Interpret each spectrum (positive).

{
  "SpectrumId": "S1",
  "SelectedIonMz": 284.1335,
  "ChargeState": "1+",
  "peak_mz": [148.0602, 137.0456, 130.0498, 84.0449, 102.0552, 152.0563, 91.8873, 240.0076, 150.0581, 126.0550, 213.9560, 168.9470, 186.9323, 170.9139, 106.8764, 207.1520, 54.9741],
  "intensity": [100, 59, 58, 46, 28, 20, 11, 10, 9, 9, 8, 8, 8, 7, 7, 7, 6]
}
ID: Ion formula C10H22NO8+; adduct and structure open. This ion alone may not settle the call. Observed at 18 s.
Peak formulas, by exact mass: m/z 84.0449 C4H6NO+; m/z 102.0552 C4H8NO2+; m/z 126.0550 C6H8NO2+; m/z 130.0498 C5H8NO3+; m/z 148.0602 C5H10NO4+; m/z 152.0563 C4H10NO5+

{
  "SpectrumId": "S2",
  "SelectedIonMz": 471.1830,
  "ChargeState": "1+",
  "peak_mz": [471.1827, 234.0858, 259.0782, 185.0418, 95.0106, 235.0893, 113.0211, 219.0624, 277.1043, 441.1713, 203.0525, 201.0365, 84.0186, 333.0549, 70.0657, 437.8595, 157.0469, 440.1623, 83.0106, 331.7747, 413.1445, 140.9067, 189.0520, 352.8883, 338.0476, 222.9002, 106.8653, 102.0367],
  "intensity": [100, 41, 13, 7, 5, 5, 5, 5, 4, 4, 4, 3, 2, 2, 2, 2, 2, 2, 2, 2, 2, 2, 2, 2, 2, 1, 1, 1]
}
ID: Likely formula C20H32O11 ([M+Na]+, ion C20H32NaO11+). Class: Benzene and substituted derivatives. Observed at 145 s.
Structure candidates for C20H32O11 [M+Na]+, most likely first: COc1cc(CCCO)cc(OC)c1OC(CO)COC1OC(CO)C(O)C(O)C1O (in silico) (19%); COc1cc(OC(CO)COC2OC(CO)C(O)C(O)C2O)c(OC)cc1CCCO (13%); other (68%)
Peak formulas, by exact mass: m/z 83.0106 C2H4NaO2+; m/z 95.0106 C3H4NaO2+; m/z 113.0211 C3H6NaO3+; m/z 157.0469 C5H10NaO4+; m/z 185.0418 C6H10NaO5+; m/z 189.0520 C9H10NaO3+; m/z 201.0365 C6H10NaO6+; m/z 203.0525 C6H12NaO6+; m/z 219.0624 C10H12NaO4+; m/z 234.0858 C11H15NaO4+•; m/z 259.0782 C9H16NaO7+; m/z 277.1043 C13H18NaO5+; m/z 471.1827 C20H32NaO11+ (precursor)

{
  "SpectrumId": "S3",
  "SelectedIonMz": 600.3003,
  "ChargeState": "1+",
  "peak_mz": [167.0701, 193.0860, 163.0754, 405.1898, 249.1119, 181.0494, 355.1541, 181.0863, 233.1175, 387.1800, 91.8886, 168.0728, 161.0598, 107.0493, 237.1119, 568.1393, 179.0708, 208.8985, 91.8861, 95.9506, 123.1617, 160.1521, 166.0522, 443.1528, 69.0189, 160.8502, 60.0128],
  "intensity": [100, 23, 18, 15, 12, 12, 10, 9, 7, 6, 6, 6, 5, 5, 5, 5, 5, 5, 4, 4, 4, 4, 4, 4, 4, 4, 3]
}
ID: Likely formula C29H42O12 ([M+NH4]+, ion C29H46NO12+). Observed at 174 s.
Peak formulas, by exact mass: m/z 107.0493 C7H7O+; m/z 161.0598 C10H9O2+; m/z 163.0754 C10H11O2+; m/z 167.0701 C9H11O3+; m/z 179.0708 C10H11O3+; m/z 181.0494 C9H9O4+; m/z 181.0863 C10H13O3+; m/z 193.0860 C11H13O3+; m/z 233.1175 C14H17O3+; m/z 237.1119 C13H17O4+; m/z 249.1119 C14H17O4+

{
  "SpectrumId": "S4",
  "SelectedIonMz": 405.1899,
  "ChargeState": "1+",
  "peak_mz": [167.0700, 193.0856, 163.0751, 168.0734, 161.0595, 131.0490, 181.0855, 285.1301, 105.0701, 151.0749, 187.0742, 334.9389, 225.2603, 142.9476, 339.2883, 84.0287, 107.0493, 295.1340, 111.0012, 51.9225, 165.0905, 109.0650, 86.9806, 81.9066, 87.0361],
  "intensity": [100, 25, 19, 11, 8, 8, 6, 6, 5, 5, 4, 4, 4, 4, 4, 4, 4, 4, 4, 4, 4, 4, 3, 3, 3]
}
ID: Ion formula C22H29O7+; adduct and structure open. Observed at 174 s.
Peak formulas, by exact mass: m/z 105.0701 C8H9+; m/z 131.0490 C9H7O+; m/z 151.0749 C9H11O2+; m/z 161.0595 C10H9O2+; m/z 163.0751 C10H11O2+; m/z 167.0700 C9H11O3+; m/z 181.0855 C10H13O3+; m/z 193.0856 C11H13O3+

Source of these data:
Sample origin: Homo sapiens
MS platform: Q Exactive
Study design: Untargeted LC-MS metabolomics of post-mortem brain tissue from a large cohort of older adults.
Material: brain tissue
Dataset: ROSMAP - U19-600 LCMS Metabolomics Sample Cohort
